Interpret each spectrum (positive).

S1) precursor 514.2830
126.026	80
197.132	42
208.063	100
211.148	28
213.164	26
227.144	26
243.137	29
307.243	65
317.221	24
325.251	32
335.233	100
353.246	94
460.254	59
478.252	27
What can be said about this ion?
Peaks explained: 353.246 C24H33O2+, 307.243 C23H31+, 208.063 C7H14NO4S+. Composition C26H44NO7S+; not identified further. Likely class: Steroids and steroid derivatives. Confidence 1.00. RT = 3.5 min

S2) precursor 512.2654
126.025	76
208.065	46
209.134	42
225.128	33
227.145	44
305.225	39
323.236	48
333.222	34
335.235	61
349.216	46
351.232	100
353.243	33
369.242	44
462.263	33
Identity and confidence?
Assigned ions: 351.232 C24H31O2+, 335.235 C24H31O+, 323.236 C23H31O+, 208.065 C7H14NO4S+. Composition C26H42NO7S+; not identified further. Likely class: Steroids and steroid derivatives. Confidence 0.99. RT = 3.7 min

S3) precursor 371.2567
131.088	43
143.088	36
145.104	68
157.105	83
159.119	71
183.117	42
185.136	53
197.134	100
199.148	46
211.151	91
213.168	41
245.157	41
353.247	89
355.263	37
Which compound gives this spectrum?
Composition C24H35O3+; not identified further. Likely class: Steroids and steroid derivatives. Confidence 1.00. RT = 4.4 min

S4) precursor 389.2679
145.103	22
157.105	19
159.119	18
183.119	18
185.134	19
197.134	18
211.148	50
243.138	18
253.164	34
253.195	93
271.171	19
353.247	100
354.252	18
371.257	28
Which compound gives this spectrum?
Fragment formulas: 353.247 C24H33O2+, 253.195 C19H25+, 211.148 C16H19+. Composition C24H37O4+; not identified further. Confidence 1.00. RT = 4.5 min

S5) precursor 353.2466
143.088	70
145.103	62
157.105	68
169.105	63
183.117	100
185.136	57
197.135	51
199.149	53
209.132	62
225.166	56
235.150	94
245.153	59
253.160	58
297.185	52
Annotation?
Fragments: 235.150 C18H19+, 183.117 C14H15+, 143.088 C11H11+. Composition C24H33O2+; not identified further. Likely class: Steroids and steroid derivatives. May be an in-source fragment. Confidence 1.00. RT = 4.7 min

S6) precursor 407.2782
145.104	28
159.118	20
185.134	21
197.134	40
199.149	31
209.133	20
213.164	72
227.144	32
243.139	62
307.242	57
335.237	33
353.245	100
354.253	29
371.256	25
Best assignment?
Main product ions: 335.237 C24H31O+, 307.242 C23H31+, 213.164 C16H21+, 197.134 C15H17+. 3-alpha-7-beta-12-keto, C24H38O5, [M+H]+, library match (level 2). SMILES C12(C)CCC(O)CC1CC(O)C1C2CC(=O)C2(C)C(C(C)CCC(=O)O)CCC12. Compound class: Steroids and steroid derivatives. RT = 4.7 min

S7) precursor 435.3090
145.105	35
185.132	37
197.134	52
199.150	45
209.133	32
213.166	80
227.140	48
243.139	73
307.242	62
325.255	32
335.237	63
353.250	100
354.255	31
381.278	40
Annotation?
Peaks explained: 353.250 C24H33O2+, 335.237 C24H31O+, 307.242 C23H31+, 213.166 C16H21+. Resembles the [M+H]+ spectrum of 3-alpha-7-beta-12-keto (CC(CCC(=O)O)C1CCC2C3C(O)CC4CC(O)CCC4(C)C3CC(=O)C12C, m/z 407.2792); the precursor differs by +C2H4. So [M+H]+ of C26H42O5. The formula is firmer than the structure. RT = 5.7 min

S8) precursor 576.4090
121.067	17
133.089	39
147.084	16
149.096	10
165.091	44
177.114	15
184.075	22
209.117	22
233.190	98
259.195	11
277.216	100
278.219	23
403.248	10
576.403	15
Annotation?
Fragments: 277.216 C18H29O2+, 233.190 C16H25O+, 165.091 C10H13O2+. Composition C30H58NO9+; not identified further. Confidence 0.98. RT = 6.2 min

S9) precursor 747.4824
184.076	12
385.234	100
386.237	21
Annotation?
Composition C44H68NaO8+; not identified further. Likely class: Benzene and substituted derivatives. Confidence 0.96. RT = 7.9 min

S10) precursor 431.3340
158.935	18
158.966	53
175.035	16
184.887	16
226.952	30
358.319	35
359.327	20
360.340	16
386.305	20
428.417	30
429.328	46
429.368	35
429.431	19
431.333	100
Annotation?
No confident match or formula. RT = 8.7 min

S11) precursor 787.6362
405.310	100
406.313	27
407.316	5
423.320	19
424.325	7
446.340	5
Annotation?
Composition C54H84NaO2+; not identified further. Likely class: Steroids and steroid derivatives. Confidence 1.00. RT = 9.1 min

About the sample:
Source given for the study: animalia
MS platform: maXis
Preparation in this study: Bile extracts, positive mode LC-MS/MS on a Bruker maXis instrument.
Material: bile
Method: positive mode LC-MS/MS, maXis
Data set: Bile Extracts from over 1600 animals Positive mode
